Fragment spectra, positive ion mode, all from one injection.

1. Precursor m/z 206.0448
{132.0449, 999} C8H6NO+ (loss of C2H2O3)|{133.0483, 65}|{160.0396, 378} C9H6NO2+ (loss of CH2O2)|{161.0420, 45}|{178.0500, 575} C9H8NO3+ (loss of CO)
{179.0532, 48}
[M+H]+, C10H7NO4, O=C(O)c1cc(O)c2cccc(O)c2n1, xanthurenic acid [level 2]. Compound class: Organoheterocyclic compounds / Quinolines and derivatives. Eluted at 1.7 min.

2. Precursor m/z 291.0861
{111.0445, 48} C6H7O2+ (loss of C9H8O4)|{119.0489, 71} C8H7O+ (loss of C7H8O5)|{123.0445, 579} C7H7O2+ (loss of C8H8O4)|{124.0441, 57}|{139.0387, 999} C7H7O3+ (loss of C8H8O3)
{140.0417, 47}|{147.0448, 315} C9H7O2+ (loss of C6H8O4)|{161.0596, 131} C10H9O2+ (loss of C5H6O4)|{165.0549, 65} C9H9O3+ (loss of C6H6O3)|{179.0709, 88} C10H11O3+ (loss of C5H4O3)
{207.0648, 115} C11H11O4+ (loss of C4H4O2)
epicatechin, C15H14O6, [M+H]+, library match (level 2). SMILES Oc1cc(O)c2c(c1)OC(c1ccc(O)c(O)c1)C(O)C2 The isomer 3`,4,4`,5,7-Pentahydroxyflavan (Oc1cc(O)c2c(c1)OC(c1ccc(O)c(O)c1)CC2O) fits about as well. Belongs to Flavonoids. Eluted at 2.3 min.

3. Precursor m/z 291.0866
{119.0494, 67} C8H7O+ (loss of C7H8O5)|{123.0434, 699} C7H7O2+ (loss of C8H8O4)|{124.0476, 49}|{139.0388, 999} C7H7O3+ (loss of C8H8O3)|{140.0431, 81}
{147.0446, 376} C9H7O2+ (loss of C6H8O4)|{148.0482, 49}|{161.0591, 194} C10H9O2+ (loss of C5H6O4)|{165.0545, 105} C9H9O3+ (loss of C6H6O3)|{179.0700, 74} C10H11O3+ (loss of C5H4O3)
{189.0540, 66} C11H9O3+ (loss of C4H6O3)|{207.0654, 120} C11H11O4+ (loss of C4H4O2)
[M+H]+ of epicatechin (C15H14O6); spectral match. Oc1cc(O)c2c(c1)OC(c1ccc(O)c(O)c1)C(O)C2 Ambiguous: 3`,4,4`,5,7-Pentahydroxyflavan (Oc1cc(O)c2c(c1)OC(c1ccc(O)c(O)c1)CC2O) fits too. Class: Phenylpropanoids and polyketides > Flavonoids. Eluted at 2.3 min.

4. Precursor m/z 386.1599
{70.0637, 41}|{98.9766, 45}|{123.0443, 106} C7H7O2+|{147.0426, 74}|{165.0550, 64} C9H9O3+
{177.0547, 999} C10H9O3+|{178.0583, 114}|{329.1024, 132} C18H17O6+ (loss of C3H7N)|{386.1571, 97} precursor
The ion is C21H24NO6+. Eluted at 2.8 min.

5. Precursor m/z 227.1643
{79.0551, 61} C6H7+ (loss of C7H16O3)|{80.0482, 51}|{91.0527, 47}|{95.0849, 47} C7H11+ (loss of C6H12O3)|{97.0650, 999} C6H9O+ (loss of C7H14O2)
{97.9674, 59}|{98.9757, 214}|{105.0707, 59} C8H9+ (loss of C5H14O3)|{107.0836, 93}|{109.0643, 92} C7H9O+ (loss of C6H14O2)
{119.0864, 101} C9H11+ (loss of C4H12O3)|{123.1158, 59}|{127.0084, 44}|{143.0100, 63}|{158.9917, 48}
The ion is C13H23O3+. Eluted at 3.2 min.

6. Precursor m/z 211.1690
{79.0538, 103} C6H7+ (loss of C7H16O2)|{81.0700, 345} C6H9+ (loss of C7H14O2)|{91.0556, 166}|{93.0683, 197}|{95.0863, 249} C7H11+ (loss of C6H12O2)
{98.9763, 100}|{105.0698, 188} C8H9+ (loss of C5H14O2)|{107.0862, 428} C8H11+ (loss of C5H12O2)|{109.0639, 229} C7H9O+ (loss of C6H14O)|{109.1003, 999} C8H13+ (loss of C5H10O2)
{119.0860, 128}|{120.0934, 84}|{121.1014, 147} C9H13+ (loss of C4H10O2)|{123.0797, 311} C8H11O+ (loss of C5H12O)|{123.1159, 121} C9H15+ (loss of C4H8O2)
{133.0998, 224}|{135.1170, 500} C10H15+ (loss of C3H8O2)|{137.0963, 296} C9H13O+ (loss of C4H10O)|{149.1321, 98} C11H17+ (loss of C2H6O2)|{151.1114, 591} C10H15O+ (loss of C3H8O)
{151.1487, 154} C11H19+ (loss of C2H4O2)|{153.1263, 80}
The ion is C13H23O2+. Eluted at 3.7 min.

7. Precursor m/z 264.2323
{81.0704, 152} C6H9+ (loss of C11H21NO)|{91.0537, 42} C7H7+ (loss of C10H23NO)|{93.0699, 247} C7H9+ (loss of C10H21NO)|{95.0852, 83} C7H11+ (loss of C10H19NO)|{105.0697, 45} C8H9+ (loss of C9H21NO)
{107.0855, 171} C8H11+ (loss of C9H19NO)|{109.1012, 68} C8H13+ (loss of C9H17NO)|{121.1011, 999} C9H13+ (loss of C8H17NO)|{122.1038, 97}|{123.1182, 54}
{135.1158, 100}|{149.1323, 359} C11H17+ (loss of C6H13NO)|{205.1951, 123} C15H25+ (loss of C2H5NO)
The ion is C17H30NO+. Likely class: Prenol lipids. Eluted at 6.7 min.

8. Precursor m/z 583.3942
{105.0691, 42} C8H9+|{147.1162, 158} C11H15+|{161.1327, 61} C12H17+|{163.1486, 216} C12H19+|{203.1789, 223} C15H23+
{221.1895, 120} C15H25O+|{243.1716, 679} C15H24NaO+|{244.1759, 114}|{303.1927, 999} C17H28NaO3+|{304.1975, 180}
The ion is C34H56NaO6+. Eluted at 6.7 min.

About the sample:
Sample origin: Acinonyx jubatus
Instrument: maXis
Study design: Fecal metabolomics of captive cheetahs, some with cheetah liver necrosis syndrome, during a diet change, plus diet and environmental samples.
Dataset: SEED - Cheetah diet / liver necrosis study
